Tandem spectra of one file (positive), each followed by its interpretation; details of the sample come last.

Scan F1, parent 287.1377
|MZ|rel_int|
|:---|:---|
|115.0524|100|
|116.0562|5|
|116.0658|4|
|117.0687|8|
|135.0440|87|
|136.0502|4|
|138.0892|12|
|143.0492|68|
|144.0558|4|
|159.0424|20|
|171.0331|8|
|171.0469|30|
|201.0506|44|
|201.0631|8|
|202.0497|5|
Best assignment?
Likely formula C16H18N2O3 ([M+H]+, ion C16H19N2O3+). Confidence 0.93. Retention time: 569 s.
Peaks: 115.0524 C9H7+ (C7H12N2O3 lost) | 117.0687 C9H9+ (C7H10N2O3 lost) | 135.0440 C8H7O2+ (C8H12N2O lost) | 138.0892 C8H12NO+ (C8H7NO2 lost) | 143.0492 C10H7O+ (C6H12N2O2 lost) | 159.0424 C10H7O2+ (C6H12N2O lost) | 201.0631 C11H9N2O2+ (C5H10O lost) | 202.0497 C11H8NO3+ (C5H11N lost)
Ranked candidates for C16H18N2O3 [M+H]+: 0.50 O=C(C=CC=Cc1ccc2c(c1)OCO2)N1CCNCC1 | 0.50 none of these

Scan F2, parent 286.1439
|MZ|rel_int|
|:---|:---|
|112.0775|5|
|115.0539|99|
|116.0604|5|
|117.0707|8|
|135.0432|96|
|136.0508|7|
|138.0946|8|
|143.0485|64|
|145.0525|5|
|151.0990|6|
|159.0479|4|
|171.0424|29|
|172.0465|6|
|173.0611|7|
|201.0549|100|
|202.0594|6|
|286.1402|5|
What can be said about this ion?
Level 2: Piperine | C17H19NO3 | [M+H]+ | C(C=CC(=O)N1CCCCC1)=Cc1ccc2c(c1)OCO2 A positional isomer or stereoisomer could give the same spectrum. Retention time: 570 s.
Peaks: 115.0539 C9H7+ (C8H13NO3 lost) | 135.0432 C8H7O2+ (C9H13NO lost) | 143.0485 C10H7O+ (C7H13NO2 lost) | 171.0424 C11H7O2+ (C6H13NO lost) | 201.0549 C12H9O3+ (C5H11N lost) | 286.1402 C17H20NO3+ precursor

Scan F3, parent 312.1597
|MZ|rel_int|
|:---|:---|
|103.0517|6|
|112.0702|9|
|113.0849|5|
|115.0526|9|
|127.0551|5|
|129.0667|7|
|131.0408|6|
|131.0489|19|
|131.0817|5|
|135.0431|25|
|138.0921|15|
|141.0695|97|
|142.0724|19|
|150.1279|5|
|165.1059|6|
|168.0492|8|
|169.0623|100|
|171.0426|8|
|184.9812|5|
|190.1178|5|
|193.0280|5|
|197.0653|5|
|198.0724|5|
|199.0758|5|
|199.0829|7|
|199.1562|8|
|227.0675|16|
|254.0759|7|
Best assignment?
Composition C19H22NO3+; not identified further. Class: Benzodioxoles. Confidence 1.00. Retention time: 571 s.
Peaks: 115.0526 C9H7+ (C10H15NO3 lost) | 131.0489 C9H7O+ (C10H15NO2 lost) | 135.0431 C8H7O2+ (C11H15NO lost) | 141.0695 C11H9+ (C8H13NO3 lost) | 150.1279 C10H16N+ (C9H6O3 lost) | 169.0623 C12H9O+ (C7H13NO2 lost) | 171.0426 C11H7O2+ (C8H15NO lost) | 199.0758 C13H11O2+ (C6H11NO lost) | 227.0675 C14H11O3+ (C5H11N lost)

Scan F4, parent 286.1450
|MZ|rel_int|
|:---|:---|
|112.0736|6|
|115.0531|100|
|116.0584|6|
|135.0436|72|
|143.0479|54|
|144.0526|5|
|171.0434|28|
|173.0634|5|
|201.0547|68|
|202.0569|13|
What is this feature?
[M+H]+ of Piperine (C17H19NO3); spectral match. O=C(C=CC=Cc1ccc2c(c1)OCO2)N1CCCCC1. Retention time: 573 s.
Peaks: 112.0736 C6H10NO+ (C11H10O2 lost) | 115.0531 C9H7+ (C8H13NO3 lost) | 135.0436 C8H7O2+ (C9H13NO lost) | 143.0479 C10H7O+ (C7H13NO2 lost) | 171.0434 C11H7O2+ (C6H13NO lost) | 201.0547 C12H9O3+ (C5H11N lost)

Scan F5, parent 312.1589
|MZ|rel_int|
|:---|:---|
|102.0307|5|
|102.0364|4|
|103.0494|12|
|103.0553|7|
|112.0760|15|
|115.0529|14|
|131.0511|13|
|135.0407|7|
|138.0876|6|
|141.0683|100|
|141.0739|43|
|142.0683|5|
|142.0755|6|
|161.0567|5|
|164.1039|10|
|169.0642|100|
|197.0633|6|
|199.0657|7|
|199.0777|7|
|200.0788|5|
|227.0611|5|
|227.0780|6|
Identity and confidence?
Likely formula C19H21NO3 ([M+H]+, ion C19H22NO3+). Confidence 0.98. Retention time: 574 s.
Peaks: 112.0760 C6H10NO+ | 115.0529 C9H7+ (C10H15NO3 lost) | 141.0683 C11H9+ (C8H13NO3 lost) | 169.0642 C12H9O+ (C7H13NO2 lost)
Ranked candidates for C19H21NO3 [M+H]+: 0.38 Piperettine, O=C(C=CC=CC=Cc1ccc2c(c1)OCO2)N1CCCCC1 | 0.62 none of these

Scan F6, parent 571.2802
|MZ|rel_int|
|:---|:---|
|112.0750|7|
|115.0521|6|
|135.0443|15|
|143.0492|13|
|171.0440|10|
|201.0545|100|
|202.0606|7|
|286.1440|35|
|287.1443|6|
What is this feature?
Composition C34H39N2O6+; not identified further. Confidence 1.00. Retention time: 575 s.
Peaks: 112.0750 C6H10NO+ | 135.0443 C8H7O2+ | 143.0492 C10H7O+ | 171.0440 C11H7O2+ | 201.0545 C12H9O3+
Ranked candidates for C17H19NO3 [2M+H]+: 0.30 Piperine, O=C(C=CC=Cc1ccc2c(c1)OCO2)N1CCCCC1 | 0.70 none of these

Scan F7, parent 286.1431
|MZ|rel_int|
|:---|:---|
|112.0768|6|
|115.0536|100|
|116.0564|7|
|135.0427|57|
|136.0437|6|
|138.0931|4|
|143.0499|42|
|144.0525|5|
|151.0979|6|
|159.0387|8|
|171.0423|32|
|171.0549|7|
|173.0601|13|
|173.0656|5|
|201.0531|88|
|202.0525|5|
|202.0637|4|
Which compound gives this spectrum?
Level 2: Piperine | C17H19NO3 | [M+H]+ | O=C(C=CC=Cc1ccc2c(c1)OCO2)N1CCCCC1. Retention time: 575 s.
Peaks: 115.0536 C9H7+ (C8H13NO3 lost) | 135.0427 C8H7O2+ (C9H13NO lost) | 171.0423 C11H7O2+ (C6H13NO lost) | 173.0601 C11H9O2+ (C6H11NO lost) | 201.0531 C12H9O3+ (C5H11N lost)

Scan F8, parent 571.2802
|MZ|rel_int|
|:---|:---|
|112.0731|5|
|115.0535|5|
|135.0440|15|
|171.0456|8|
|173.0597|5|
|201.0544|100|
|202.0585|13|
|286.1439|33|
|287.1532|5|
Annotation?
Composition C34H39N2O6+; not identified further. Confidence 1.00. Retention time: 575 s.
Peaks: 115.0535 C9H7+ | 135.0440 C8H7O2+ | 173.0597 C11H9O2+ | 201.0544 C12H9O3+ | 286.1439 C17H20NO3+ | 287.1532 C20H19N2+
Ranked candidates for C17H19NO3 [2M+H]+: 0.30 Piperine, O=C(C=CC=Cc1ccc2c(c1)OCO2)N1CCCCC1 | 0.70 none of these

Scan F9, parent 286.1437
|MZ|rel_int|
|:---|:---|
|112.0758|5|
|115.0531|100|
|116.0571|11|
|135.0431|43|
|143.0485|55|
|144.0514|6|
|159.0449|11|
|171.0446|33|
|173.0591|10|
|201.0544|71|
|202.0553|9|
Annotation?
Level 2: Piperine | C17H19NO3 | [M+H]+ | O=C(C=CC=Cc1ccc2c(c1)OCO2)N1CCCCC1. Retention time: 576 s.
Peaks: 112.0758 C6H10NO+ (C11H10O2 lost) | 115.0531 C9H7+ (C8H13NO3 lost) | 135.0431 C8H7O2+ (C9H13NO lost) | 143.0485 C10H7O+ (C7H13NO2 lost) | 173.0591 C11H9O2+ (C6H11NO lost) | 201.0544 C12H9O3+ (C5H11N lost)

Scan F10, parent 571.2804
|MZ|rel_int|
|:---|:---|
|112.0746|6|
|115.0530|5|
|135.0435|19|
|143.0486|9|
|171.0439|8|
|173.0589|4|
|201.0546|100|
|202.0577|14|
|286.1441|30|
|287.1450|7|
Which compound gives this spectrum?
Composition C34H39N2O6+; not identified further. Class: Benzodioxoles. Confidence 1.00. Retention time: 577 s.
Peaks: 112.0746 C6H10NO+ | 115.0530 C9H7+ | 135.0435 C8H7O2+ | 143.0486 C10H7O+ | 171.0439 C11H7O2+ | 173.0589 C11H9O2+ | 201.0546 C12H9O3+
Ranked candidates for C17H19NO3 [2M+H]+: 0.30 Piperine, O=C(C=CC=Cc1ccc2c(c1)OCO2)N1CCCCC1 | 0.70 none of these

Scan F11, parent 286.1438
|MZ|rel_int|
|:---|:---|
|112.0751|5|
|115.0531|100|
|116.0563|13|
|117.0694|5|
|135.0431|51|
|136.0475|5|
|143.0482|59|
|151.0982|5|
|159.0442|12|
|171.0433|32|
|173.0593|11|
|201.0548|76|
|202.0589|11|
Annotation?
Level 2: Piperine | C17H19NO3 | [M+H]+ | C(C=Cc1ccc2c(c1)OCO2)=CC(=O)N1CCCCC1. Retention time: 579 s.
Peaks: 112.0751 C6H10NO+ (C11H10O2 lost) | 115.0531 C9H7+ (C8H13NO3 lost) | 117.0694 C9H9+ (C8H11NO3 lost) | 135.0431 C8H7O2+ (C9H13NO lost) | 143.0482 C10H7O+ (C7H13NO2 lost) | 159.0442 C10H7O2+ (C7H13NO lost) | 171.0433 C11H7O2+ (C6H13NO lost) | 173.0593 C11H9O2+ (C6H11NO lost) | 201.0548 C12H9O3+ (C5H11N lost)

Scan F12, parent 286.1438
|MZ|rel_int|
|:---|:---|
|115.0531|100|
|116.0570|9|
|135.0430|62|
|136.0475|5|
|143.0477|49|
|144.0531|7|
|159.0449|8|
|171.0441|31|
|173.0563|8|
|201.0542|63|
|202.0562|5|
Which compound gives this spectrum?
Piperine, C17H19NO3, [M+H]+, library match (level 2). SMILES O=C(C=CC=Cc1ccc2c(c1)OCO2)N1CCCCC1 A positional isomer or stereoisomer could give the same spectrum. Retention time: 581 s.
Peaks: 115.0531 C9H7+ (C8H13NO3 lost) | 135.0430 C8H7O2+ (C9H13NO lost) | 143.0477 C10H7O+ (C7H13NO2 lost) | 171.0441 C11H7O2+ (C6H13NO lost) | 201.0542 C12H9O3+ (C5H11N lost)

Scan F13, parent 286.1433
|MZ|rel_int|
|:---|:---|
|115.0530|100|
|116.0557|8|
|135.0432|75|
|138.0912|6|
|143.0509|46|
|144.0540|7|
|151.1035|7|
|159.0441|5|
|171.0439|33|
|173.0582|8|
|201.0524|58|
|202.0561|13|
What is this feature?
Tentative: Piperine (C17H19NO3, [M+H]+), C(=CC=Cc1ccc2c(c1)OCO2)C(=O)N1CCCCC1, or a close isomer. Retention time: 583 s.
Peaks: 115.0530 C9H7+ (C8H13NO3 lost) | 135.0432 C8H7O2+ (C9H13NO lost) | 159.0441 C10H7O2+ (C7H13NO lost) | 171.0439 C11H7O2+ (C6H13NO lost) | 173.0582 C11H9O2+ (C6H11NO lost) | 201.0524 C12H9O3+ (C5H11N lost)

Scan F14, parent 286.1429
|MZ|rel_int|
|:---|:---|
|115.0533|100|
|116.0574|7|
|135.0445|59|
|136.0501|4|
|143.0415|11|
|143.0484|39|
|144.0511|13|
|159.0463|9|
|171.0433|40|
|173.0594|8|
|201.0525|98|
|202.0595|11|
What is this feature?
Level 3: C17H19NO3 | [M+H]+ | Piperine or isomer | O=C(C=CC=Cc1ccc2c(c1)OCO2)N1CCCCC1. Retention time: 585 s.
Peaks: 115.0533 C9H7+ (C8H13NO3 lost) | 135.0445 C8H7O2+ (C9H13NO lost) | 143.0484 C10H7O+ (C7H13NO2 lost) | 171.0433 C11H7O2+ (C6H13NO lost) | 173.0594 C11H9O2+ (C6H11NO lost) | 201.0525 C12H9O3+ (C5H11N lost)

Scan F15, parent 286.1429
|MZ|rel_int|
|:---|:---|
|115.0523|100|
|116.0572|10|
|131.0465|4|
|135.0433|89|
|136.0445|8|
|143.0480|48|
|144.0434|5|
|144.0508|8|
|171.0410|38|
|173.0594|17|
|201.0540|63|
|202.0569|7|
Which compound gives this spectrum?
Tentative: Piperine (C17H19NO3, [M+H]+), O=C(C=CC=Cc1ccc2c(c1)OCO2)N1CCCCC1, or a close isomer. Retention time: 586 s.
Peaks: 115.0523 C9H7+ (C8H13NO3 lost) | 135.0433 C8H7O2+ (C9H13NO lost) | 143.0480 C10H7O+ (C7H13NO2 lost) | 173.0594 C11H9O2+ (C6H11NO lost) | 201.0540 C12H9O3+ (C5H11N lost)

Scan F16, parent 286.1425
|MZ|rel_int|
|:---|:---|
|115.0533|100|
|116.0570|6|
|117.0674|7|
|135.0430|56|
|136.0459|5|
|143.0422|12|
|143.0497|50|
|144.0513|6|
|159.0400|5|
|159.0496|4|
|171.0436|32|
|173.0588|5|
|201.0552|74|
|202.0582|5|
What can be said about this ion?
Level 2: Piperine | C17H19NO3 | [M+H]+ | O=C(C=CC=Cc1ccc2c(c1)OCO2)N1CCCCC1. Retention time: 587 s.
Peaks: 115.0533 C9H7+ (C8H13NO3 lost) | 135.0430 C8H7O2+ (C9H13NO lost) | 143.0497 C10H7O+ (C7H13NO2 lost) | 171.0436 C11H7O2+ (C6H13NO lost) | 173.0588 C11H9O2+ (C6H11NO lost)

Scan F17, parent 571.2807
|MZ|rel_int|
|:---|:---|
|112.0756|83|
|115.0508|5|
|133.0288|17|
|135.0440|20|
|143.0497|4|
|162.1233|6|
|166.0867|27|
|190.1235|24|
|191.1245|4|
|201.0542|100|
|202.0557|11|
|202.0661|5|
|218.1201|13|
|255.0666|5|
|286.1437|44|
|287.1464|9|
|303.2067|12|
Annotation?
Composition C34H39N2O6+; not identified further. Confidence 1.00. Retention time: 588 s.
Peaks: 112.0756 C6H10NO+ | 115.0508 C4H7N2O2+ | 133.0288 C8H5O2+ | 135.0440 C8H7O2+ | 201.0542 C12H9O3+ | 286.1437 C17H20NO3+
Ranked candidates for C17H19NO3 [2M+H]+: 0.30 Piperine, O=C(C=CC=Cc1ccc2c(c1)OCO2)N1CCCCC1 | 0.05 O=C(C=CC=Cc1ccc2c(c1)COO2)N1CCCCC1 | 0.04 O=C(C=CC=Cc1cccc2c1OCO2)N1CCCCC1 | 0.61 none of these

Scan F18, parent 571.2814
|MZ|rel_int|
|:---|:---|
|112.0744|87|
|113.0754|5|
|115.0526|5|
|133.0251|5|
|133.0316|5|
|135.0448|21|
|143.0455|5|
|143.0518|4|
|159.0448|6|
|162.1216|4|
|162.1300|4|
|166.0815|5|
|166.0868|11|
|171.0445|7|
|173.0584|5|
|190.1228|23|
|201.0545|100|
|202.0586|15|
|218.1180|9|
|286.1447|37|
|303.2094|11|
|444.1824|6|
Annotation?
Composition C34H39N2O6+; not identified further. Confidence 1.00. Retention time: 589 s.
Peaks: 112.0744 C6H10NO+ | 115.0526 C9H7+ | 143.0455 C5H7N2O3+ | 171.0445 C11H7O2+ | 173.0584 C11H9O2+ | 190.1228 C12H16NO+ | 201.0545 C12H9O3+ | 218.1180 C13H16NO2+ | 303.2094 C23H27+
Ranked candidates for C17H19NO3 [2M+H]+: 0.30 Piperine, O=C(C=CC=Cc1ccc2c(c1)OCO2)N1CCCCC1 | 0.05 O=C(C=CC=Cc1ccc2c(c1)COO2)N1CCCCC1 | 0.04 O=C(C=CC=Cc1cccc2c1OCO2)N1CCCCC1 | 0.61 none of these

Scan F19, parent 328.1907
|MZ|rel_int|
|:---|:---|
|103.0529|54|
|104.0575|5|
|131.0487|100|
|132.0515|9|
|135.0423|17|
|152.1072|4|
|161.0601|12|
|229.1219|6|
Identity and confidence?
Composition C20H26NO3+; not identified further. Class: Benzodioxoles. Confidence 1.00. Retention time: 590 s.
Peaks: 103.0529 C8H7+ | 131.0487 C9H7O+ (C11H19NO2 lost) | 135.0423 C8H7O2+ (C12H19NO lost) | 152.1072 C9H14NO+ (C11H12O2 lost) | 161.0601 C10H9O2+ (C10H17NO lost) | 229.1219 C15H17O2+ (C5H9NO lost)

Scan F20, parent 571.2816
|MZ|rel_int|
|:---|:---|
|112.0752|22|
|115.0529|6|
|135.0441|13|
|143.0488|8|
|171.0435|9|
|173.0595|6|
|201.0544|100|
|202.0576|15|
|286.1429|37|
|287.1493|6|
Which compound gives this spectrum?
Composition C34H39N2O6+; not identified further. Confidence 1.00. Retention time: 592 s.
Peaks: 112.0752 C6H10NO+ | 115.0529 C9H7+ | 135.0441 C8H7O2+ | 143.0488 C10H7O+ | 171.0435 C11H7O2+ | 173.0595 C11H9O2+ | 201.0544 C12H9O3+ | 286.1429 C17H20NO3+
Ranked candidates for C17H19NO3 [2M+H]+: 0.30 Piperine, O=C(C=CC=Cc1ccc2c(c1)OCO2)N1CCCCC1 | 0.70 none of these

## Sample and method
MS platform: Xevo G2 Q-Tof
Preparation in this study: Plant material extracted with MeOH by sonication for 3 h, dissolved at 2 mg/mL. UPLC BEH C18, water/MeCN with 0.1% formic acid, 5-95% B gradient; Xevo G2 Q-TOF ESI, DDA.
Sample: method: positive ion mode, Xevo G2 Q-TOF, C18 LC-MS/MS; extract: methanol extract; material: plant
Dataset: LC-MS/MS data from 337 Medicinal Plants listed in Korean Pharmacopeia
